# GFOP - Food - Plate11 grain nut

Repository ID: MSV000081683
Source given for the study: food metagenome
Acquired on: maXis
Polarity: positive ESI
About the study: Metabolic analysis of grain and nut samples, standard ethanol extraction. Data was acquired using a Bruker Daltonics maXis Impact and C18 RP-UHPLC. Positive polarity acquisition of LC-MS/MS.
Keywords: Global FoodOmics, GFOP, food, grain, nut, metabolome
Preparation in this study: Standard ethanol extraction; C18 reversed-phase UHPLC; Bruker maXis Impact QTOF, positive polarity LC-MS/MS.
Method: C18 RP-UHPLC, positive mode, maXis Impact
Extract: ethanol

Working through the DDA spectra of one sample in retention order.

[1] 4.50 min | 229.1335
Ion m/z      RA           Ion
107.0492     37           C7H7O+
121.0761     17           C7H9N2+
122.0839     100          C7H10N2+•
123.0902     26
135.0900     7
229.1323     35           C14H17N2O+ (precursor)
Assignment: Likely formula C14H16N2O ([M+H]+, ion C14H17N2O+).

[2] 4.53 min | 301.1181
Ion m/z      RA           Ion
150.0424     11           C7H6N2O2+•
168.0799     8            C12H10N+
178.0648     8            C13H8N+
195.0915     100          C13H11N2+
196.0948     16
213.1035     5
241.0965     17           C14H13N2O2+ (loss of C2H4O2)
259.1068     19           C14H15N2O3+ (loss of C2H2O)
269.0916     7            C15H13N2O3+ (loss of CH4O)
287.1026     29           C15H15N2O4+ (loss of CH2)
Assignment: Likely formula C16H16N2O4 ([M+H]+, ion C16H17N2O4+). Likely class: Carboxylic acids and derivatives.
Candidates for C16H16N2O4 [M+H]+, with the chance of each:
  COC(=O)c1ccc(NC(Cc2ccccc2)C(=O)O)cn1 (in silico) 0.22
  something else 0.78

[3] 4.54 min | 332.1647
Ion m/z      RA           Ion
91.0544      58           C7H7+
149.0595     25           C9H9O2+
165.0690     32           C13H9+
167.0859     100          C13H11+
182.0970     25           C13H12N+
195.1019     31
210.0910     46           C14H12NO+
241.1100     39           C15H15NO2+•
315.1372     26           C22H19O2+ (loss of NH3)
332.1647     65           C22H22NO2+ (precursor)
Assignment: Likely formula C22H21NO2 ([M+H]+, ion C22H22NO2+).

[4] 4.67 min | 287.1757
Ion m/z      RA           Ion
121.0760     24           C7H9N2+
122.0835     80           C7H10N2+•
159.0911     50           C10H11N2+
160.0994     32           C10H12N2+•
163.0858     22           C9H11N2O+
178.1099     19           C10H14N2O+•
213.1379     91           C14H17N2+ (loss of C3H6O2)
251.1544     27           C17H19N2+ (loss of 2 H2O)
269.1635     89           C17H21N2O+ (loss of H2O)
287.1758     100          C17H23N2O2+ (precursor)
Assignment: Likely formula C17H22N2O2 ([M+H]+, ion C17H23N2O2+).

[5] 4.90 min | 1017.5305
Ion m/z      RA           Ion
129.0547     33           C6H9O3+
141.0177     18           C6H5O4+
189.0759     100          C8H13O5+
419.3316     25           C30H43O+
420.3370     13           C30H44O+•
437.3421     70           C30H45O2+
438.3471     19
455.3521     58           C30H47O3+
456.3548     18
625.4078     9            C38H57O7+
Assignment: Likely formula C50H80O21 ([M+H]+, ion C50H81O21+). Likely class: Prenol lipids.

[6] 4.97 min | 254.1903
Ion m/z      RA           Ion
103.0546     11           C8H7+
105.0696     100          C8H9+
106.0714     8
150.1277     4            C10H16N+
254.1906     24           C18H24N+ (precursor)
Assignment: Composition C18H24N+; not identified further.

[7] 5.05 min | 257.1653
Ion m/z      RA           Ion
105.0689     14           C8H9+
122.0836     51           C7H10N2+•
133.0768     16           C8H9N2+
135.0917     14           C8H11N2+
147.0925     30           C9H11N2+
148.0998     100          C9H12N2+•
149.1035     16
213.1382     37           C14H17N2+ (loss of C2H4O)
239.1541     47           C16H19N2+ (loss of H2O)
257.1649     51           C16H21N2O+ (precursor)
Assignment: Likely formula C16H20N2O ([M+H]+, ion C16H21N2O+).

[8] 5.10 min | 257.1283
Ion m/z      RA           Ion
105.0708     12
106.0527     25           C6H6N2+•
170.0957     14           C12H12N+ (loss of C3H5NO2)
171.0925     14           C11H11N2+ (loss of C4H6O2)
180.0793     10
182.0837     60           C12H10N2+•
197.1071     100          C13H13N2+ (loss of C2H4O2)
198.1126     8
215.1173     35           C13H15N2O+ (loss of C2H2O)
243.1128     22           C14H15N2O2+ (loss of CH2)
Assignment: Composition C15H17N2O2+; not identified further.
